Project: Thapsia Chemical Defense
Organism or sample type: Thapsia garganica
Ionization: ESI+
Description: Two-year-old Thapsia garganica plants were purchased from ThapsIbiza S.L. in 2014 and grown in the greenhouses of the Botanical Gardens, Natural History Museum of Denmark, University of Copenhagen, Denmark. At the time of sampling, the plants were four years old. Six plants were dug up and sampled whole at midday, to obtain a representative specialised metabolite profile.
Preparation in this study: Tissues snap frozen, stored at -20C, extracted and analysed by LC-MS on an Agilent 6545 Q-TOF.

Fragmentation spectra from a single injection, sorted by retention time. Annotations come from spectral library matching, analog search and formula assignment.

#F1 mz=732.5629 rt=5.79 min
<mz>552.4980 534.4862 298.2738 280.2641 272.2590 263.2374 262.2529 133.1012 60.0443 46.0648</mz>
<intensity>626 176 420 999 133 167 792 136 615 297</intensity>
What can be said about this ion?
Likely formula C40H77NO10 ([M+H]+, ion C40H78NO10+).
Annotated peaks: 46.0648 = C2H8N+ | 60.0443 = C2H6NO+ | 133.1012 = C10H13+ | 262.2529 = C18H32N+ | 263.2374 = C18H31O+ | 272.2590 = C16H34NO2+ | 280.2641 = C18H34NO+ | 298.2738 = C18H36NO2+ | 534.4862 = C34H64NO3+ (C6H14O7 lost) | 552.4980 = C34H66NO4+ (C6H12O6 lost)

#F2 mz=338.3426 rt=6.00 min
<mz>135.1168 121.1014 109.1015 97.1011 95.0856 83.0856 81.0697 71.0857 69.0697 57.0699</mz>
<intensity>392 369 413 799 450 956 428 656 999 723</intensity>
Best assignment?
FA 22:1 amide, C22H43NO, [M+H]+ (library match).
Annotated peaks: 57.0699 = C4H9+ | 69.0697 = C5H9+ | 71.0857 = C5H11+ | 81.0697 = C6H9+ | 83.0856 = C6H11+ | 95.0856 = C7H11+ | 97.1011 = C7H13+ | 109.1015 = C8H13+ | 121.1014 = C9H13+ | 135.1168 = C10H15+

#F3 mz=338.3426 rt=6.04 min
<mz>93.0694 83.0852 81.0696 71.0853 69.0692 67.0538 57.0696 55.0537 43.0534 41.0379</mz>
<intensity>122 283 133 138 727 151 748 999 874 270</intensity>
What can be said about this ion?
Composition C22H44NO+; not identified further.
Annotated peaks: 41.0379 = C3H5+ | 43.0534 = C3H7+ | 55.0537 = C4H7+ | 57.0696 = C4H9+ | 67.0538 = C5H7+ | 69.0692 = C5H9+ | 71.0853 = C5H11+ | 81.0696 = C6H9+ | 83.0852 = C6H11+ | 93.0694 = C7H9+

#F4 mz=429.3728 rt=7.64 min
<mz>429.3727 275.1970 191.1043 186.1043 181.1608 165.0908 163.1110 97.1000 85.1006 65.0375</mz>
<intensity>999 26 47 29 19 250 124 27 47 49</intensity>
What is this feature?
Composition C29H49O2+; not identified further.
Annotated peaks: 65.0375 = C5H5+ | 85.1006 = C6H13+ | 97.1000 = C7H13+ | 163.1110 = C11H15O+ | 165.0908 = C10H13O2+ | 186.1043 = C13H14O+• | 429.3727 = precursor

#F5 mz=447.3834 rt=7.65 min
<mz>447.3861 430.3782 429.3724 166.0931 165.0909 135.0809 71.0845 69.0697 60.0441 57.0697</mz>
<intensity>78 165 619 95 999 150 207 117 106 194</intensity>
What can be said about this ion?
Composition C29H51O3+; not identified further. Likely class: Prenol lipids.
Annotated peaks: 57.0697 = C4H9+ | 69.0697 = C5H9+ | 71.0845 = C5H11+ | 135.0809 = C9H11O+ | 165.0909 = C10H13O2+ | 429.3724 = C29H49O2+ (H2O lost) | 447.3861 = precursor

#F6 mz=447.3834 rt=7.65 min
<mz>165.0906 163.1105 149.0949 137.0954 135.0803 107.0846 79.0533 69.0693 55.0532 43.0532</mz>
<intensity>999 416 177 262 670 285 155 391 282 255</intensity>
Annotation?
Likely formula C29H50O3 ([M+H]+, ion C29H51O3+). Likely class: Prenol lipids.
Annotated peaks: 43.0532 = C3H7+ | 55.0532 = C4H7+ | 69.0693 = C5H9+ | 79.0533 = C6H7+ | 107.0846 = C8H11+ | 135.0803 = C9H11O+ | 137.0954 = C9H13O+ | 149.0949 = C10H13O+ | 163.1105 = C11H15O+ | 165.0906 = C10H13O2+
Structure candidates for C29H50O3 [M+H]+, most likely first: 0.50 Tocopherylquinone, CC1=C(C)C(=O)C(CCC(C)(O)CCCC(C)CCCC(C)CCCC(C)C)=C(C)C1=O | 0.06 CC1=C(C)C2(O)OC(C)(CCCC(C)CCCC(C)CCCC(C)C)CCC2=C(C)C1=O | 0.03 CCCCCCCCCCCCCCCCC(C)(O)CCC1=C(C)C(=O)C(C)=C(C)C1=O | 0.03 13-hydroxy-alpha-tocopherol, Cc1c(C)c2c(c(C)c1O)CCC(C)(CCCC(C)CCCC(C)CCCC(C)CO)O2 | 0.38 something else

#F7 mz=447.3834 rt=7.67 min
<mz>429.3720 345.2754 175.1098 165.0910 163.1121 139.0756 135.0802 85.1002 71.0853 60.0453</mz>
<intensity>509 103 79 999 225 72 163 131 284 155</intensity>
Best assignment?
Composition C29H51O3+; not identified further.
Annotated peaks: 71.0853 = C5H11+ | 85.1002 = C6H13+ | 135.0802 = C9H11O+ | 139.0756 = C8H11O2+ | 163.1121 = C11H15O+ | 165.0910 = C10H13O2+ | 429.3720 = C29H49O2+ (H2O lost)

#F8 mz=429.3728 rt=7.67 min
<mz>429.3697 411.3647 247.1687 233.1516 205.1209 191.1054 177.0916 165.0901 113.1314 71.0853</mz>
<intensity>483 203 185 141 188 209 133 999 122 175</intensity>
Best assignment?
Composition C29H49O2+; not identified further.
Annotated peaks: 71.0853 = C5H11+ | 113.1314 = C8H17+ | 165.0901 = C10H13O2+ | 177.0916 = C11H13O2+ | 191.1054 = C12H15O2+ | 205.1209 = C13H17O2+ | 233.1516 = C15H21O2+ (C14H28 lost) | 247.1687 = C16H23O2+ (C13H26 lost) | 429.3697 = precursor
